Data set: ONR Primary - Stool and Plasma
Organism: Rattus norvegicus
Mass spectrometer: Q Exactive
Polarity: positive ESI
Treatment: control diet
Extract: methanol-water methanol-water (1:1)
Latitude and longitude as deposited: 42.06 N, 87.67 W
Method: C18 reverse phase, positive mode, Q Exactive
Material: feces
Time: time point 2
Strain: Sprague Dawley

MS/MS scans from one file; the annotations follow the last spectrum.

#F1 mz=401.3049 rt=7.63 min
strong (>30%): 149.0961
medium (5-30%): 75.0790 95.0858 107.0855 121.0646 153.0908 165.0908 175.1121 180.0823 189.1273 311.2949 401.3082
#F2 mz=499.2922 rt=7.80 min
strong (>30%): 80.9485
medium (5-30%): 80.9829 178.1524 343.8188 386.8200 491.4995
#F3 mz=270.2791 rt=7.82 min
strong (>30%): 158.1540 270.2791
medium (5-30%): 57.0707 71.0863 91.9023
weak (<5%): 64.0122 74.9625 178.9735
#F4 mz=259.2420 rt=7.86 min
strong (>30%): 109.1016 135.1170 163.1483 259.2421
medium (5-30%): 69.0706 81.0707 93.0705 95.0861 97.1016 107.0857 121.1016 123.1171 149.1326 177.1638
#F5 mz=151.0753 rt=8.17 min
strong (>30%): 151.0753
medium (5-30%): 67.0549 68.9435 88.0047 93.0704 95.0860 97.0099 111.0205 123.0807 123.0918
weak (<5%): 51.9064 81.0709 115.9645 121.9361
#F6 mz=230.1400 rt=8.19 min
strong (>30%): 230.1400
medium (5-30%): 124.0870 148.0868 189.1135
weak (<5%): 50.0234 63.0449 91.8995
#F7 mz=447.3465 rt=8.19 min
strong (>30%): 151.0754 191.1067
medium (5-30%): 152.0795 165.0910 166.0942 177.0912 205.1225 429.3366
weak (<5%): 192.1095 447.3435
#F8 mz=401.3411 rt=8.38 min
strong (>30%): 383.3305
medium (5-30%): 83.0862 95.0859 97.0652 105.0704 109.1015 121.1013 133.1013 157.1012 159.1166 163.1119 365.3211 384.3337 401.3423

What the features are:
F1 (401.3049): Tentative composition C26H41O3+.
Assigned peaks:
  95.0858: C7H11+
  107.0855: C8H11+
  121.0646: C8H9O+
  149.0961: C10H13O+
  153.0908: C9H13O2+
  165.0908: C10H13O2+
  175.1121: C12H15O+
  189.1273: C13H17O+
  401.3082: C26H41O3+ precursor
F2 (499.2922): Unassigned.
F3 (270.2791): Ion C17H36NO+, likely [M+H]+ of C17H35NO; structure open.
Ranked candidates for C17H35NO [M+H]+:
  N,N-bis(2-ethylhexyl)formamide, CCCCC(CC)CN(C=O)CC(CC)CCCC: 28%
  N,N-dioctylformamide, CCCCCCCCN(C=O)CCCCCCCC: 6%
  N-octylnonanamide, CCCCCCCCNC(=O)CCCCCCCC: 4%
  something else: 62%
Assigned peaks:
  57.0707: C4H9+
  71.0863: C5H11+
  158.1540: C9H20NO+
  270.2791: C17H36NO+ precursor
F4 (259.2420): The ion is C19H31+.
Assigned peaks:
  69.0706: C5H9+
  81.0707: C6H9+
  93.0705: C7H9+
  95.0861: C7H11+
  97.1016: C7H13+
  107.0857: C8H11+
  109.1016: C8H13+
  121.1016: C9H13+
  123.1171: C9H15+
  135.1170: C10H15+
  149.1326: C11H17+
  163.1483: C12H19+
  177.1638: C13H21+
  259.2421: C19H31+ precursor
F5 (151.0753): The ion is C9H11O2+.
Assigned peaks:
  67.0549: C5H7+
  81.0709: C6H9+
  93.0704: C7H9+
  95.0860: C7H11+
  123.0807: C8H11O+
  151.0753: C9H11O2+ precursor
F6 (230.1400): The ion is C12H16N5+.
Assigned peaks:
  124.0870: C6H10N3+
  148.0868: C8H10N3+
  189.1135: C10H13N4+
  230.1400: C12H16N5+ precursor
F7 (447.3465): The ion is C28H47O4+.
Assigned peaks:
  151.0754: C9H11O2+
  165.0910: C10H13O2+
  177.0912: C11H13O2+
  191.1067: C12H15O2+
  205.1225: C13H17O2+
  429.3366: C28H45O3+
  447.3435: C28H47O4+ precursor
F8 (401.3411): The ion is C27H45O2+.
Assigned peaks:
  83.0862: C6H11+
  95.0859: C7H11+
  97.0652: C6H9O+
  105.0704: C8H9+
  109.1015: C8H13+
  121.1013: C9H13+
  133.1013: C10H13+
  157.1012: C12H13+
  159.1166: C12H15+
  163.1119: C11H15O+
  365.3211: C27H41+
  383.3305: C27H43O+
  401.3423: C27H45O2+ precursor
